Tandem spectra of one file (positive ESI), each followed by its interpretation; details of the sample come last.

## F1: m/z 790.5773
large	184.0748 [C5H15NO4P+], 605.6144
medium	550.4489
small	649.6125, 480.4030
Lipid: PC O-38:7 (C46H80NO7P, [M+H]+). RT 19.3 min.

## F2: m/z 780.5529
large	146.9823 [C2H5NaO4P+], 597.4877
medium	575.5056 [C37H67O4+], 184.0740, 721.4805 [C39H71NaO8P+ (C3H9N lost)], 780.5544 [C42H80NNaO8P+ (precursor)]
small	465.2390
C42H80NNaO8P+; most likely C42H80NO8P as [M+Na]+. No structure assigned. Likely class: Glycerophospholipids. RT 19.2 min.

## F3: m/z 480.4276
large	133.0865
medium	308.3342, 239.1508, 177.1127, 97.1012 [C7H13+], 151.0970 [C6H15O4+]
small	463.4005 [C26H55O6+ (NH3 lost)], 326.3414, 363.7075, 419.3208, 296.7423, 179.1105, 118.9530, 236.0747, 106.9533, 443.4221, 342.2404, 412.8551, 187.0034, 111.1173 [C8H15+], 343.0706, 323.9847
C26H58NO6+; most likely C26H54O6 as [M+NH4]+. No structure assigned. Likely class: Organooxygen compounds. RT 11.3 min.
Structure candidates for C26H54O6 [M+NH4]+, most likely first: 2-[2-[2-[2-(2-hexadecoxyethoxy)ethoxy]ethoxy]ethoxy]ethanol, CCCCCCCCCCCCCCCCOCCOCCOCCOCCOCCO 52% | something else 48%

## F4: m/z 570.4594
large	133.0864 [C6H13O3+]
medium	177.1128 [C8H17O4+]
small	117.0915 [C6H13O2+], 97.1014 [C7H13+], 271.2637 [C17H35O2+], 371.2285 [C16H35O9+], 99.1171, 111.1170, 221.1390, 113.1332, 183.2118, 227.2382, 131.0710, 135.1020, 553.4299, 127.1482, 315.2908, 125.1326
C29H64NO9+; most likely C29H60O9 as [M+NH4]+. No structure assigned. Likely class: Organooxygen compounds. RT 8.0 min.
Structure candidates for C29H60O9 [M+NH4]+, most likely first: CCCCCCCCCCCC(C)OCCOCCOCCOCCOCCOCCOCCOCCO 27% | CCCCCCCCCCCCCOCCOCCOCCOCCOCCOCCOCCOCCO 18% | something else 55%

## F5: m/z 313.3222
large	313.3226 [C19H41N2O+ (precursor)], 268.2646 [C17H34NO+ (C2H7N lost)]
C19H41N2O+; most likely C19H40N2O as [M+H]+. No structure assigned. RT 8.2 min.
Structure candidates for C19H40N2O [M+H]+, most likely first: N-[3-(dimethylamino)propyl]tetradecanamide, CCCCCCCCCCCCCC(=O)NCCCN(C)C 43% | N-[3-(dimethylamino)propyl]-2-hexyloctanamide, CCCCCCC(CCCCCC)C(=O)NCCCN(C)C 5% | N-[2-(dimethylamino)ethyl]-N-methyltetradecanamide, CCCCCCCCCCCCCC(=O)N(C)CCN(C)C 4% | N-[2-(dimethylamino)ethyl]pentadecanamide, CCCCCCCCCCCCCCC(=O)NCCN(C)C 3% | something else 45%

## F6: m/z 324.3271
large	324.3272 [C21H42NO+ (precursor)]
medium	242.2488 [C15H32NO+ (C6H10 lost)]
small	135.0810
The ion is C21H42NO+. RT 11.5 min.

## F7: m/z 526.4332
large	133.0865
medium	177.1130
small	327.2028 [C14H31O8+], 117.0915 [C6H13O2+], 271.2645 [C17H35O2+], 469.1196, 97.1016 [C7H13+], 111.1173 [C8H15+], 221.1394, 183.2116, 239.1499, 283.1765, 509.4074, 470.1231, 227.2380, 113.1330, 483.2634, 99.1174, 195.1234, 315.2905, 482.2586, 125.1329
C27H60NO8+; most likely C27H56O8 as [M+NH4]+. No structure assigned. Likely class: Organooxygen compounds. RT 8.1 min.
Structure candidates for C27H56O8 [M+NH4]+, most likely first: CCCCCCCCCCCCCOCCOCCOCCOCCOCCOCCOCCO 23% | CC(C)CCCCCCCCCCOCCOCCOCCOCCOCCOCCOCCO 15% | something else 62%

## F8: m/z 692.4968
large	133.0864 [C6H13O3+], 305.2487 [C20H33O2+], 261.2221 [C18H29O+]
medium	165.0917 [C10H13O2+], 177.1127 [C8H17O4+], 121.0651 [C8H9O+], 184.0739 [C9H12O4+•], 147.0811 [C10H11O+], 209.1180 [C12H17O3+]
small	131.0704 [C6H11O3+], 149.0971 [C10H13O+], 287.2386 [C20H31O+], 221.1381 [C10H21O5+], 193.1231 [C12H17O2+], 191.1071 [C12H15O2+], 175.0967 [C8H15O4+], 349.2757 [C22H37O3+], 211.1340 [C12H19O3+], 303.2712, 163.1120, 259.2062, 167.1078
C36H70NO11+; most likely C36H66O11 as [M+NH4]+. No structure assigned. RT 6.9 min.
Structure candidates for C36H66O11 [M+NH4]+, most likely first: CCCCCCCCCCc1ccc(OCCOCCOCCOCCOCCOCCOCCOCCOCCOCCO)cc1 (in silico) 19% | CCCCCCCCCCc1ccccc1OCCOCCOCCOCCOCCOCCOCCOCCOCCOCCO 4% | something else 77%

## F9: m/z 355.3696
large	355.3706 [C22H47N2O+ (precursor)], 324.3271 [C21H42NO+ (CH5N lost)]
medium	338.3426 [C22H44NO+ (NH3 lost)]
C22H47N2O+; most likely C22H46N2O as [M+H]+. No structure assigned. RT 10.9 min.
Structure candidates for C22H46N2O [M+H]+, most likely first: N-[3-(methylamino)propyl]octadecanamide, CCCCCCCCCCCCCCCCCC(=O)NCCCNC 40% | something else 60%

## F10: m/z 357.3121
large	115.0870 [C5H11N2O+]
medium	268.2646 [C17H34NO+ (C3H7NO2 lost)], 147.1134 [C6H15N2O2+], 130.0868 [C6H12NO2+], 357.3131 [C20H41N2O3+ (precursor)]
The ion is C20H41N2O3+. Likely class: Carboxylic acids and derivatives. RT 7.9 min.

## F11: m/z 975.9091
large	915.8885 [C59H115N2O4+ (C2H4O2 lost)]
medium	688.6902, 957.8995 [C61H117N2O5+ (H2O lost)], 591.6015, 676.6995 [C45H90NO2+], 917.8533, 592.7085, 890.3327, 721.7344, 687.5520, 944.0043, 719.6243, 690.5804 [C43H78O6+•]
small	958.8737, 607.5073 [C36H67N2O5+], 913.7404, 550.5428, 703.8182, 660.7518, 268.0906, 561.5900, 908.0095
The ion is C61H119N2O6+. This ion alone may not settle the call. RT 29.6 min.

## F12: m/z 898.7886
large	881.7275, 577.5292
medium	625.5176, 551.5026, 599.5128
small	898.7752, 313.2388 [C18H33O4+], 287.2387 [C20H31O+], 863.8103, 597.5794, 882.4737, 269.2415, 653.6548, 295.2173, 626.2214
Lipid: TG 54:5 (C57H100O6, [M+NH4]+). RT 27.7 min.

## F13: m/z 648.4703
large	133.0863, 305.2484 [C20H33O2+]
medium	261.2219 [C18H29O+], 165.0916 [C10H13O2+], 177.1128, 121.0650 [C8H9O+], 209.1177 [C12H17O3+]
small	147.0808 [C10H11O+], 131.0704 [C6H11O3+], 149.0963 [C10H13O+], 191.1073 [C12H15O2+], 287.2373 [C20H31O+], 349.2760 [C22H37O3+], 648.4702 [C34H66NO10+ (precursor)], 163.1123 [C11H15O+], 184.0745, 175.0983, 491.2842, 221.1387, 211.1328, 207.1390, 193.1222
C34H66NO10+; most likely C34H62O10 as [M+NH4]+. No structure assigned. RT 7.0 min.
Structure candidates for C34H62O10 [M+NH4]+, most likely first: CCCCCCCCCCc1ccc(OCCOCCOCCOCCOCCOCCOCCOCCOCCO)cc1 (in silico) 15% | something else 85%

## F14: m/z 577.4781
large	299.3071 [C18H39N2O+]
medium	135.0811 [C9H11O+], 268.2648 [C17H34NO+], 279.1790 [C17H27OS+]
small	282.2806 [C18H36NO+], 133.0653 [C9H9O+], 151.0761
Level 4: C35H64N2O2S | [M+H]+. RT 14.3 min.

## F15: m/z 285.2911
large	285.2909 [C17H37N2O+ (precursor)], 240.2329 [C15H30NO+ (C2H7N lost)]
medium	254.2486 [C16H32NO+ (CH5N lost)]
small	268.2647
C17H37N2O+; most likely C17H36N2O as [M+H]+. No structure assigned. RT 6.6 min.
Structure candidates for C17H36N2O [M+H]+, most likely first: N-[3-(Dimethylamino)propyl]dodecanamide, CCCCCCCCCCCC(=O)NCCCN(C)C 42% | N-[2-(dimethylamino)ethyl]tridecanamide, CCCCCCCCCCCCC(=O)NCCN(C)C 6% | something else 52%

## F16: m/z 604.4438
large	133.0864, 305.2485 [C20H33O2+]
medium	261.2220 [C18H29O+], 165.0916 [C10H13O2+], 177.1128, 121.0652 [C8H9O+], 604.4503 [C32H62NO9+ (precursor)], 209.1176 [C12H17O3+], 147.0810 [C10H11O+]
small	447.2597 [C22H39O9+], 287.2388 [C20H31O+], 131.0706 [C6H11O3+], 349.2752, 191.1076 [C12H15O2+], 149.0965, 163.1120, 207.1384, 211.1335, 587.4175, 303.2689, 135.0813, 359.2073
C32H62NO9+; most likely C32H58O9 as [M+NH4]+. No structure assigned. RT 7.1 min.
Structure candidates for C32H58O9 [M+NH4]+, most likely first: CCCCCCCCCCc1ccc(OCCOCCOCCOCCOCCOCCOCCOCCO)cc1 (in silico) 7% | CCCCCCCC(C)(C)c1ccc(OCCOCCOCCOCCOCCOCCOCCOCCO)cc1 (in silico) 4% | something else 89%

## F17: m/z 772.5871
large	631.5679 [C41H75O4+], 184.0739 [C5H15NO4P+]
medium	95.0858 [C7H11+], 293.2850 [C20H37O+]
small	265.2536 [C18H33O+], 97.1015 [C7H13+], 109.1015 [C8H13+], 135.1173 [C10H15+], 121.1015 [C9H13+], 308.2957 [C20H38NO+], 339.2906, 111.1172, 149.1330, 123.1172, 367.3217, 247.2429, 336.3273, 275.2738, 137.1329
The ion is C43H83NO8P+. Likely class: Glycerophospholipids. RT 22.5 min.

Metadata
Source: Homo sapiens
MS platform: LTQ Orbitrap Velos
Preparation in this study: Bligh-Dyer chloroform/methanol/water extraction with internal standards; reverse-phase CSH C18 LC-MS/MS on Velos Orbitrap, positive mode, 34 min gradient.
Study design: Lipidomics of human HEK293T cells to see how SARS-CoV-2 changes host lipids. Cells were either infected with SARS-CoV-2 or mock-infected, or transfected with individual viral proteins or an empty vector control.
Material: cells
Treatment: GFP plasmid
Strain: HEK293T
Time: 48 h
Title: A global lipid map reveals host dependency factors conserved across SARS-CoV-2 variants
